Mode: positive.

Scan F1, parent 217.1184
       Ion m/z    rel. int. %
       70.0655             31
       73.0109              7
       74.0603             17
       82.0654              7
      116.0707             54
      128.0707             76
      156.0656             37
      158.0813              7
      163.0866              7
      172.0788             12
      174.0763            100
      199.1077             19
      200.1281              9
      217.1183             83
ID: C9H17N2O4+; most likely C9H16N2O4 as [M+H]+. No structure assigned. It comes off at 0.3 min.
Fragment ions: 217.1183 precursor; 199.1077 C9H15N2O3+; 174.0763 C7H12NO4+; 163.0866 C9H11N2O+; 158.0813 C7H12NO3+; 156.0656 C7H10NO3+; 128.0707 C6H10NO2+; 116.0707 C5H10NO2+; 82.0654 C5H8N+; 74.0603 C3H8NO+; 70.0655 C4H8N+
Possible structures for C9H16N2O4 [M+H]+ (probability): 1-[2-(2-aminoethoxy)acetyl]pyrrolidine-2-carboxylic acid, NCCOCC(=O)N1CCCC1C(=O)O, p=10%; CC(N)C(O)C(=O)N1CCCC1C(=O)O (in silico), p=5%; other, p=85%

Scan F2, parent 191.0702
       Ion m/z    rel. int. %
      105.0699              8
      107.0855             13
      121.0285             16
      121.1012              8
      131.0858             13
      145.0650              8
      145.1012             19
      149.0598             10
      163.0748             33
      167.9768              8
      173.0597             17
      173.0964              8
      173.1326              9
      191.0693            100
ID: Ion formula C11H11O3+; adduct and structure open. It comes off at 2.8 min.
Fragment ions: 191.0693 precursor; 173.0597 C11H9O2+; 163.0748 C10H11O2+; 149.0598 C9H9O2+; 145.0650 C10H9O+; 121.0285 C7H5O2+; 107.0855 C8H11+; 105.0699 C8H9+

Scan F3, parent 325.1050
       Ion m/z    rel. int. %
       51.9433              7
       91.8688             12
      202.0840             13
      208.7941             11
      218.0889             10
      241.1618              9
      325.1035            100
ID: No confident match or formula. It comes off at 3.1 min.

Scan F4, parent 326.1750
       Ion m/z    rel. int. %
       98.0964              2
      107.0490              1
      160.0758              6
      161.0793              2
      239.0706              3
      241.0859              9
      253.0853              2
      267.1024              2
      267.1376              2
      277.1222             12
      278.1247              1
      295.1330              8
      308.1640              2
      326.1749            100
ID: Ion formula C20H24NO3+; adduct and structure open. It comes off at 3.2 min.
Fragment ions: 326.1749 precursor; 308.1640 C20H22NO2+; 295.1330 C19H19O3+; 277.1222 C19H17O2+; 267.1376 C18H19O2+; 267.1024 C17H15O3+; 253.0853 C16H13O3+; 241.0859 C15H13O3+; 239.0706 C15H11O3+; 160.0758 C10H10NO+; 107.0490 C7H7O+; 98.0964 C6H12N+

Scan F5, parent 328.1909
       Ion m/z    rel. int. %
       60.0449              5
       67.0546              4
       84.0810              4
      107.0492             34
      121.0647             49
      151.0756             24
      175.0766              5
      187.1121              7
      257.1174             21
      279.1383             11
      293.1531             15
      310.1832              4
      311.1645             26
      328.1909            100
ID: Ion formula C20H26NO3+; adduct and structure open. It comes off at 3.7 min.
Fragment ions: 328.1909 precursor; 311.1645 C20H23O3+; 293.1531 C20H21O2+; 279.1383 C19H19O2+; 257.1174 C16H17O3+; 187.1121 C13H15O+; 151.0756 C9H11O2+; 121.0647 C8H9O+; 107.0492 C7H7O+; 84.0810 C5H10N+; 67.0546 C5H7+; 60.0449 C2H6NO+

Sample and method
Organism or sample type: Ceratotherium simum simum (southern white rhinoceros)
MS platform: Q Exactive
Study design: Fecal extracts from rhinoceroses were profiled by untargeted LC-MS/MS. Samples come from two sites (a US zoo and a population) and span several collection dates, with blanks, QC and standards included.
Sex: male
Method: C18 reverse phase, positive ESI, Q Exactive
Extract: methanol-water (1:1)
Health: healthy
Material: feces
Study: SD Zoo - Rhino fecal samples 2019
Repository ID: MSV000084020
